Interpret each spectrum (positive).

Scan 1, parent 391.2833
355.2619	100	C24H35O2+ (2 H2O lost)
173.1321	44	C13H17+
147.1172	33	C11H15+
161.1301	30
133.0991	29
159.1154	28
199.1477	28	C15H19+ (C9H20O4 lost)
213.1648	25
337.2502	18
227.1786	18	C17H23+ (C7H16O4 lost)
105.0694	17	C8H9+
356.2634	16
175.1487	14	C13H19+
171.1124	13
389.2523	13
185.1324	12	C14H17+
145.1010	12	C11H13+
107.0848	11	C8H11+
Call: C24H39O4+; most likely C24H38O4 as [M+H]+. No structure assigned. Likely class: Steroids and steroid derivatives. Estimated probability 0.79. Observed at 289 s.
Chance of each structure: CC(CCC(=O)O)C1CCC2C3CC(=O)C4CC(O)CCC4(C)C3CCC12C as [M+H]+ 0.16 | 3beta,7beta-Dihydroxychol-5-en-24-oic Acid, CC(CCC(=O)O)C1CCC2C3C(O)C=C4CC(O)CCC4(C)C3CCC12C as [M+H]+ 0.06 | Muricholic acid, CC(CCC(=O)O)C1CCC2C3C(O)C(O)C4CC(O)CCC4(C)C3CCC12C as [M+H-H2O]+ 0.04 | 12alpha-hydroxy-3-oxo-5beta-cholan-24-oate, CC(CCC(=O)O)C1CCC2C3CCC4CC(=O)CCC4(C)C3CC(O)C12C as [M+H]+ 0.04 | something else 0.70

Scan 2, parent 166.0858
103.0543	100	C8H7+ (CH5NO2 lost)
120.0804	91	C8H10N+ phenylalanine immonium
121.0836	11
104.0578	10
91.0547	9	C7H7+ benzyl/tropylium
93.0704	5	C7H9+ (C2H3NO2 lost)
118.0649	3
119.0722	3
77.0392	3
102.0477	3
107.0478	2
79.0563	1
Call: C9H11NO2, seen as [M+H]+. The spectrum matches Phenylalanine, c1(CC(N)C(=O)O)ccccc1 (MSI level 2). Belongs to Organic acids and derivatives > Carboxylic acids and derivatives. Observed at 29 s.

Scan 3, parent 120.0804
103.0542	100	C8H7+ (NH3 lost)
91.0545	49	C7H7+ (CH3N lost)
120.0792	19	C8H10N+ precursor
118.0636	17
102.0461	13	C8H6+•
77.0401	10
104.0569	9
105.0585	3
92.0570	3
93.0456	3
117.0574	3
Call: The ion is C8H10N+. Estimated probability 1.00. Observed at 30 s.

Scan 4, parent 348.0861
348.0867	100	C20H14NO5+ precursor
304.0949	13	C19H14NO3+ (CO2 lost)
302.0782	5
276.1009	2	C18H14NO2+ (C2O3 lost)
320.0930	2
305.0987	2
286.0823	2
287.0881	2
303.0852	2
246.0908	1	C17H12NO+ (C3H2O4 lost)
330.0744	1	C20H12NO4+ (H2O lost)
230.1484	1
331.2130	1
288.0675	1
198.9732	1
274.0753	1
285.9503	1
256.0809	1
Call: C20H14NO5+; most likely C20H13NO5 as [M+H]+. No structure assigned. Estimated probability 0.91. Observed at 239 s.
Chance of each structure for C20H13NO5 [M+H]+: 5-Aminofluorescein, Nc1ccc2c(c1)C(=O)OC21c2ccc(O)cc2Oc2cc(O)ccc21 0.30 | Fluoresceinamin, isomer I, Nc1ccc(-c2c3ccc(=O)cc-3oc3cc(O)ccc23)c(C(=O)O)c1 0.24 | 6-Aminofluorescein, Nc1ccc2c(c1)C1(OC2=O)c2ccc(O)cc2Oc2cc(O)ccc21 0.06 | 4-amino-2-(3-hydroxy-6-oxoxanthen-9-yl)benzoic acid, Nc1ccc(C(=O)O)c(-c2c3ccc(=O)cc-3oc3cc(O)ccc23)c1 0.05 | something else 0.35

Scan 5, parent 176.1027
113.0713	100	C5H9N2O+ (CH5NO2 lost)
116.0681	20
114.0538	20	C5H8NO2+ (CH6N2O lost)
174.1108	12
130.0498	10	C5H8NO3+ (CH6N2 lost)
130.0969	10	C5H12N3O+ (CH2O2 lost)
117.0566	8
159.0761	8	C6H11N2O3+ (NH3 lost)
149.0586	7
117.0767	6
98.0593	6	C5H8NO+ (CH6N2O2 lost)
104.0480	6
107.0354	5
125.0779	5
84.0840	5
135.0462	5
160.1200	5
106.9448	5
Call: C6H14N3O3+; most likely C6H13N3O3 as [M+H]+. No structure assigned. Likely class: Carboxylic acids and derivatives. Estimated probability 1.00. Observed at 16 s.
Chance of each structure for C6H13N3O3 [M+H]+: Citrulline, NC(=O)NCCCC(N)C(=O)O 0.28 | 5-Guanidino-2-hydroxypentanoic acid, N=C(N)NCCCC(O)C(=O)O 0.07 | something else 0.65

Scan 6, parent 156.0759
110.0713	100	C5H8N3+ histidine immonium
83.0598	41	C4H7N2+ (C2H3NO2 lost)
93.0452	38	C5H5N2+ (CH5NO2 lost)
81.0468	16
82.0534	10
115.0905	6
111.0705	6
131.0570	5
Call: Neutral formula C6H9N3O2 ([M+H]+); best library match histidine, SMILES C(=O)(O)C(N)Cc1cnc[nH]1. Class: Organic acids and derivatives / Carboxylic acids and derivatives. Observed at 14 s.

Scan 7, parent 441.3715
203.1788	100	C15H23+
229.1970	90
175.1470	74	C13H19+
163.1477	70	C12H19+
161.1323	69	C12H17+
423.3589	65
201.1621	59
215.1784	58	C16H23+
135.1166	50	C10H15+
109.1015	43	C8H13+
133.1003	41	C10H13+
107.0854	40	C8H11+
189.1609	39
187.1492	35
121.1010	35	C9H13+
219.1725	35
119.0860	34	C9H11+
221.1870	33
Call: The ion is C30H49O2+. Likely class: Prenol lipids. Estimated probability 1.00. Observed at 438 s.

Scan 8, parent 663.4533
495.2654	100	C30H40O4P+ (C12H24 lost)
551.3281	52	C34H48O4P+ (C8H16 lost)
439.2033	36	C26H32O4P+
496.2690	31
607.3867	22
383.1397	21	C22H24O4P+
552.3318	21
440.2087	15
663.4530	13	C42H64O4P+ precursor
608.3953	8
497.2707	6
441.2162	5
553.3303	5
327.0732	4
384.1402	4
307.1042	3
321.9742	3
158.9653	2
Call: [M+H]+ of Tris(2,4-di-tert-butylphenyl)phosphate (C42H63O4P); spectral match. CC(C)(C)c1ccc(OP(=O)(Oc2ccc(C(C)(C)C)cc2C(C)(C)C)Oc2ccc(C(C)(C)C)cc2C(C)(C)C)c(C(C)(C)C)c1. Class: Organic acids and derivatives / Organic phosphoric acids and derivatives. Observed at 645 s.

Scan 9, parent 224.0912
161.0594	100	C10H9O2+ (CH5NO2 lost)
178.0854	50	C10H12NO2+ (CH2O2 lost)
115.0538	39	C9H7+ (C2H7NO4 lost)
143.0489	31	C10H7O+ (CH7NO3 lost)
176.0703	24	C10H10NO2+ (CH4O2 lost)
117.0686	20
160.0747	17	C10H10NO+ (CH2O2 + H2O lost)
145.0638	17	C10H9O+ (CH5NO3 lost)
162.0628	15
133.0629	14
151.0753	13	C9H11O2+ (C2H3NO2 lost)
105.0696	9	C8H9+ (C3H5NO4 lost)
135.0435	9	C8H7O2+ (C3H7NO2 lost)
139.0383	9	C7H7O3+ (C4H7NO lost)
132.0798	9	C9H10N+ (C2H4O4 lost)
147.0437	8	C9H7O2+ (C2H7NO2 lost)
91.0555	8
163.0649	8
Call: C11H14NO4+; most likely C11H13NO4 as [M+H]+. No structure assigned. Estimated probability 0.98. Observed at 17 s.
Chance of each structure for C11H13NO4 [M+H]+: CC1(C(=O)O)NCCc2cc(O)c(O)cc21 0.33 | CC1NC(C(=O)O)Cc2cc(O)c(O)cc21 0.17 | something else 0.50

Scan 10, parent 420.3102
374.3057	100	C24H40NO2+ (CH2O2 lost)
420.3080	77	C25H42NO4+ precursor
164.0709	43	C9H10NO2+
193.0501	41
161.0583	35
175.0746	27	C11H11O2+
149.0600	27	C9H9O2+
357.2809	25
137.0592	24	C8H9O2+
376.3225	22
375.3116	19
147.0453	16
165.0536	16	C9H9O3+
131.0511	14
343.2612	11	C23H35O2+ (C2H7NO2 lost)
123.0436	11	C7H7O2+
157.0628	10
189.0929	10
Call: C25H42NO4+; most likely C25H41NO4 as [M+H]+. No structure assigned. Estimated probability 0.94. Observed at 386 s.
Chance of each structure for C25H41NO4 [M+H]+: CCCCCCCCCCCCCCCC1NC(C(=O)O)Cc2cc(O)c(O)cc21 (in silico) 0.16 | something else 0.84

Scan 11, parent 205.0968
118.0648	100	C8H8N+ (C3H5NO2 lost)
146.0596	62	C9H8NO+ (C2H5NO lost)
143.0724	54	C10H9N+•
144.0798	39	C10H10N+ (CH3NO2 lost)
132.0807	26	C9H10N+ (C2H3NO2 lost)
115.0544	24	C9H7+ (C2H6N2O2 lost)
142.0647	22	C10H8N+ (CH5NO2 lost)
170.0590	19	C11H8NO+ (H2O + NH3 lost)
117.0579	18	C8H7N+•
130.0650	15	C9H8N+ indolylmethyl (quinolinium)
159.0909	11	C10H11N2+ tryptophan immonium
91.0549	10	C7H7+ (C4H6N2O2 lost)
188.0700	10	C11H10NO2+ (NH3 lost)
119.0677	10
147.0623	7
145.0841	5
116.0572	4
171.0616	3
Call: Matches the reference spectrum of Tryptophan. Formula C11H12N2O2, ion [M+H]+, structure c12ccccc1[nH]cc2CC(N)C(=O)O. Compound class: Organoheterocyclic compounds / Indoles and derivatives. Observed at 50 s.

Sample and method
Organism: Mus musculus
MS platform: impact
Method: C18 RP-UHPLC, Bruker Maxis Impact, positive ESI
Health: colorectal cancer
Material: caecum tissue
Extract: methanol-water (1:1)
Dataset: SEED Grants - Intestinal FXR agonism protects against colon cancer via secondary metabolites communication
Tags: SEED Grants, Mouse, GNPS, Metabolomics
